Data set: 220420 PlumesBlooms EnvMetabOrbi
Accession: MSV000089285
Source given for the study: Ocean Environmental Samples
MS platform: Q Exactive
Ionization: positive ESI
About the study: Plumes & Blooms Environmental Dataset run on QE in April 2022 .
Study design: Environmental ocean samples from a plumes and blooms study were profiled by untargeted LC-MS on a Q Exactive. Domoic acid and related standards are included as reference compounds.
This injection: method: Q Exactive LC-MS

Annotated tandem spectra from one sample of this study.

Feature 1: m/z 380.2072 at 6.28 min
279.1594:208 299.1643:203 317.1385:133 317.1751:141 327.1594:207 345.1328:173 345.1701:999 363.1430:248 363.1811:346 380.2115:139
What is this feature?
Ion C20H30NO6+, likely [M+NH4]+ of C20H26O6; structure open.
Peaks:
  279.1594 = C16H23O4+
  299.1643 = C19H23O3+ loss of CH7NO3
  317.1385 = C18H21O5+ loss of C2H9NO
  317.1751 = C19H25O4+ loss of CH5NO2
  327.1594 = C20H23O4+ loss of 2 H2O + NH3
  345.1701 = C20H25O5+ loss of H2O + NH3
  363.1811 = C20H27O6+ loss of NH3
  380.2115 = C20H30NO6+ (precursor)

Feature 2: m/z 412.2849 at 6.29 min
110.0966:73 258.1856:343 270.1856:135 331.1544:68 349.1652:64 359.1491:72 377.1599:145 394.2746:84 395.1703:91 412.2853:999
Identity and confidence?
The ion is C26H38NO3+.
Peaks:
  110.0966 = C7H12N+
  258.1856 = C17H24NO+
  270.1856 = C18H24NO+
  394.2746 = C26H36NO2+ loss of H2O
  412.2853 = C26H38NO3+ (precursor)

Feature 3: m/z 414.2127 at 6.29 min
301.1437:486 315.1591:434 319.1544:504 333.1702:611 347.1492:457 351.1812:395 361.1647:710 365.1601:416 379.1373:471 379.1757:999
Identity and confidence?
The ion is C20H32NO8+.
Peaks:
  301.1437 = C18H21O4+
  315.1591 = C19H23O4+ loss of CH9NO4
  319.1544 = C18H23O5+ loss of C2H9NO3
  333.1702 = C19H25O5+ loss of CH7NO3
  347.1492 = C19H23O6+ loss of CH9NO2
  351.1812 = C19H27O6+ loss of CH5NO2
  361.1647 = C20H25O6+ loss of 2 H2O + NH3
  365.1601 = C19H25O7+ loss of CH7NO
  379.1757 = C20H27O7+ loss of H2O + NH3

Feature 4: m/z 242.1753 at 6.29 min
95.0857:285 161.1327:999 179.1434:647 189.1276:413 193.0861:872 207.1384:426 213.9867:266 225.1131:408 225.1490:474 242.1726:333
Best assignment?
The ion is C13H24NO3+.
Peaks:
  95.0857 = C7H11+
  161.1327 = C12H17+ loss of CH7NO3
  179.1434 = C12H19O+ loss of CH5NO2
  189.1276 = C13H17O+ loss of 2 H2O + NH3
  207.1384 = C13H19O2+ loss of H2O + NH3
  225.1490 = C13H21O3+ loss of NH3

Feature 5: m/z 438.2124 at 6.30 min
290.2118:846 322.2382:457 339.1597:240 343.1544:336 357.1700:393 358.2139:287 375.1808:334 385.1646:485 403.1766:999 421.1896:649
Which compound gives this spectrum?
The ion is C22H32NO8+.
Peaks:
  290.2118 = C18H28NO2+
  322.2382 = C19H32NO3+
  339.1597 = C21H23O4+ loss of CH9NO4
  343.1544 = C20H23O5+ loss of C2H9NO3
  357.1700 = C21H25O5+ loss of CH7NO3
  375.1808 = C21H27O6+ loss of CH5NO2
  385.1646 = C22H25O6+ loss of 2 H2O + NH3
  403.1766 = C22H27O7+ loss of H2O + NH3

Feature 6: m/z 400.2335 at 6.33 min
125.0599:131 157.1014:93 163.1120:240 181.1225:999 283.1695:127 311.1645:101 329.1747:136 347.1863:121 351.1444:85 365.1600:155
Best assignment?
Ion C20H34NO7+, likely [M+NH4]+ of C20H30O7; structure open.
Peaks:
  125.0599 = C7H9O2+
  157.1014 = C12H13+
  163.1120 = C11H15O+
  181.1225 = C11H17O2+
  283.1695 = C19H23O2+
  311.1645 = C20H23O3+ loss of H11NO4
  329.1747 = C20H25O4+ loss of H9NO3
  347.1863 = C20H27O5+ loss of 2 H2O + NH3

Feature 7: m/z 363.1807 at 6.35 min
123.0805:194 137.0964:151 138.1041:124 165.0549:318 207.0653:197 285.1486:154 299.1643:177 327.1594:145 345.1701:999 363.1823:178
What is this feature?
The ion is C20H27O6+.
Peaks:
  123.0805 = C8H11O+
  137.0964 = C9H13O+
  165.0549 = C9H9O3+
  207.0653 = C11H11O4+
  285.1486 = C18H21O3+ loss of C2H6O3
  299.1643 = C19H23O3+ loss of CH2O2 + H2O
  327.1594 = C20H23O4+ loss of 2 H2O
  345.1701 = C20H25O5+ loss of H2O
  363.1823 = C20H27O6+ (precursor)

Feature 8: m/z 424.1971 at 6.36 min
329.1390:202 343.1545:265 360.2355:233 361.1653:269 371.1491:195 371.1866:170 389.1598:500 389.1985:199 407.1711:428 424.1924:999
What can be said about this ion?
Unassigned.

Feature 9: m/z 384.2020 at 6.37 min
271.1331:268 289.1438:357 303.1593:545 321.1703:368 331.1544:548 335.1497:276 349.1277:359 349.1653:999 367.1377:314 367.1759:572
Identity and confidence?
Ion C19H30NO7+, likely [M+NH4]+ of C19H26O7; structure open.
Peaks:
  271.1331 = C17H19O3+
  289.1438 = C17H21O4+ loss of C2H9NO3
  303.1593 = C18H23O4+ loss of CH7NO3
  321.1703 = C18H25O5+ loss of CH5NO2
  331.1544 = C19H23O5+ loss of 2 H2O + NH3
  335.1497 = C18H23O6+ loss of CH7NO
  349.1653 = C19H25O6+ loss of H2O + NH3
  367.1759 = C19H27O7+ loss of NH3

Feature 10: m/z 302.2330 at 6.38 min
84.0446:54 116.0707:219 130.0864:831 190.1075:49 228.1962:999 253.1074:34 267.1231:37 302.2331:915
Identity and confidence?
The ion is C16H32NO4+.
Peaks:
  84.0446 = C4H6NO+
  116.0707 = C5H10NO2+
  130.0864 = C6H12NO2+
  190.1075 = C8H16NO4+
  228.1962 = C13H26NO2+ loss of C3H6O2
  302.2331 = C16H32NO4+ (precursor)

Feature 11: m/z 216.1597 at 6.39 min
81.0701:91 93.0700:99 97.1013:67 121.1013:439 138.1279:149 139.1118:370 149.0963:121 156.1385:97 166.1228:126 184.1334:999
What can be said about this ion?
Ion C11H22NO3+, likely [M+H]+ of C11H21NO3; structure open.
Peaks:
  81.0701 = C6H9+
  93.0700 = C7H9+
  97.1013 = C7H13+
  121.1013 = C9H13+ loss of C2H9NO3
  138.1279 = C9H16N+ loss of C2H6O3
  139.1118 = C9H15O+ loss of C2H7NO2
  149.0963 = C10H13O+ loss of CH9NO2
  156.1385 = C9H18NO+ loss of C2H4O2
  166.1228 = C10H16NO+ loss of CH6O2
  184.1334 = C10H18NO2+ loss of CH4O

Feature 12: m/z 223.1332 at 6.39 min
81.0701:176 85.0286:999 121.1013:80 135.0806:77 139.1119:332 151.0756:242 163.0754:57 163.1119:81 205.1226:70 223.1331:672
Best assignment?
The ion is C13H19O3+.
Peaks:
  81.0701 = C6H9+
  85.0286 = C4H5O2+
  121.1013 = C9H13+
  135.0806 = C9H11O+ loss of C4H8O2
  139.1119 = C9H15O+ loss of C4H4O2
  151.0756 = C9H11O2+ loss of C4H8O
  163.0754 = C10H11O2+ loss of C3H8O
  163.1119 = C11H15O+ loss of C2H4O2
  205.1226 = C13H17O2+ loss of H2O
  223.1331 = C13H19O3+ (precursor)
